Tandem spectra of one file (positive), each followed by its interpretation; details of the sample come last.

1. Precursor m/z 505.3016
[[86.0965, 15.2](C5H12N+) [91.0551, 2.7] [114.0544, 2.3] [116.0710, 38.8](C5H10NO2+) [117.0730, 2.1] [119.0494, 2.6] [136.0751, 100.0](C8H10NO+) [137.0777, 8.3] [147.0437, 4.2](C9H7O2+) [183.1486, 3.5] [199.1799, 99.4](C11H23N2O+) [200.1848, 10.8] [211.1437, 2.5] [226.1196, 2.7] [227.1748, 43.1](C12H23N2O2+) [228.1782, 6.0] [249.1592, 8.5](C14H21N2O2+) [262.1069, 6.1](C14H16NO4+) [277.1545, 2.8] [279.1339, 62.5](C14H19N2O4+) [280.1368, 7.7] [317.2236, 2.3] [390.2402, 3.0]]
Annotation: C26H41N4O6+; most likely C26H40N4O6 as [M+H]+. No structure assigned. Confidence 0.99. It comes off at 201 s.

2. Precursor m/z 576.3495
[[110.0710, 25.8](C5H8N3+) [116.0705, 10.0](C5H10NO2+) [138.0665, 5.1](C6H8N3O+) [178.1337, 20.0](C10H16N3+) [183.1489, 63.7](C10H19N2O+) [184.1518, 6.7] [206.1287, 6.4](C11H16N3O+) [211.1438, 71.7](C11H19N2O2+) [212.1472, 8.7] [223.1549, 100.0] [224.1580, 14.1] [229.1549, 10.9](C11H21N2O3+) [234.1238, 2.3] [251.1498, 83.3] [252.1528, 12.1] [324.2277, 3.5] [326.2070, 39.6] [327.2104, 7.0] [330.1920, 2.1] [433.2910, 3.0] [439.2906, 5.1](C22H39N4O5+) [461.2859, 14.8](C23H37N6O4+) [462.2903, 4.0] [576.3487, 22.1](C28H46N7O6+ precursor)]
Annotation: C28H46N7O6+; most likely C28H45N7O6 as [M+H]+. No structure assigned. Class: Polypeptides. Confidence 1.00. It comes off at 191 s.
Chance of each structure for C28H45N7O6 [M+H]+: 0.13 CC(C)CC(NC(=O)C1CCCN1C(=O)C(CC(C)C)NC(=O)C(N)Cc1cnc[nH]1)C(=O)N1CCCC1C(=O)O; 0.04 CCC(C)C(NC(=O)C1CCCN1C(=O)C(NC(=O)C(N)Cc1cnc[nH]1)C(C)CC)C(=O)N1CCCC1C(=O)O (in silico); 0.03 CCC(C)C(NC(=O)C(N)Cc1cnc[nH]1)C(=O)N1CCCC1C(=O)NC(CC(C)C)C(=O)N1CCCC1C(=O)O (in silico); 0.80 other

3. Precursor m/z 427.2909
[[86.0966, 4.6](C5H12N+) [116.0705, 37.0](C5H10NO2+) [117.0742, 2.1] [171.1489, 100.0](C9H19N2O+) [172.1515, 8.5] [185.1643, 5.1](C10H21N2O+) [199.1439, 62.2](C10H19N2O2+) [200.1467, 6.9] [229.1542, 24.1](C11H21N2O3+) [230.1571, 2.7] [263.1382, 2.3] [312.2272, 2.5]]
Annotation: C21H39N4O5+; most likely C21H38N4O5 as [M+H]+. No structure assigned. Confidence 0.99. It comes off at 193 s.
Chance of each structure for C21H38N4O5 [M+H]+: 0.09 CC(C)CC(NC(=O)C(NC(=O)C(N)C(C)C)C(C)C)C(=O)N1CCCC1C(=O)O (in silico); 0.05 CCC(C)C(NC(=O)C(NC(=O)C(N)C(C)C)C(C)C)C(=O)N1CCCC1C(=O)O (in silico); 0.86 other

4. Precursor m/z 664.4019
[[126.0550, 5.2](C6H8NO2+) [183.1489, 41.7](C10H19N2O+) [195.1127, 5.4](C10H15N2O2+) [198.1234, 10.2](C9H16N3O2+) [209.0920, 5.3](C10H13N2O3+) [211.1437, 43.3](C11H19N2O2+) [212.1441, 7.8] [226.1183, 46.3] [227.1209, 5.5] [229.1543, 47.7](C11H21N2O3+) [230.1575, 6.4] [295.1767, 6.8](C14H23N4O3+) [305.1600, 6.6] [308.1971, 10.4](C16H26N3O3+) [323.1711, 51.6] [324.1743, 10.4] [325.2231, 9.6] [339.2034, 8.8](C16H27N4O4+) [408.2598, 16.2] [409.2635, 4.4] [436.2542, 43.8](C21H34N5O5+) [437.2553, 12.8] [454.2653, 20.6](C21H36N5O6+) [455.2693, 5.6] [551.3177, 100.0](C26H43N6O7+) [552.3212, 30.2] [553.3234, 5.3] [664.4008, 47.9](C32H54N7O8+ precursor)]
Annotation: C32H54N7O8+; most likely C32H53N7O8 as [M+H]+. No structure assigned. Confidence 1.00. It comes off at 191 s.

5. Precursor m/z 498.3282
[[116.0704, 15.5](C5H10NO2+) [143.1175, 48.7](C7H15N2O+) [144.1212, 3.1] [169.0959, 2.8] [171.1125, 100.0](C8H15N2O2+) [172.1155, 9.0] [185.1639, 8.8] [199.1434, 2.4] [213.1587, 4.4] [225.1591, 11.1](C12H21N2O2+) [229.1543, 13.7](C11H21N2O3+) [270.1805, 52.0](C13H24N3O3+) [271.1845, 7.1] [383.2651, 3.0]]
Annotation: The ion is C24H44N5O6+. Confidence 1.00. It comes off at 201 s.

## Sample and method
Species: Homo sapiens
MS platform: maXis
Study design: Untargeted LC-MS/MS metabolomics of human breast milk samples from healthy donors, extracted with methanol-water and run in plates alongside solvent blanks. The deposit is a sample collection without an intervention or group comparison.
Sample metadata: extract: methanol-water (4:1); clinical group: healthy; material: breast milk; method: positive ESI, C18 RP-UPLC, maXis Impact, 10 uL injection
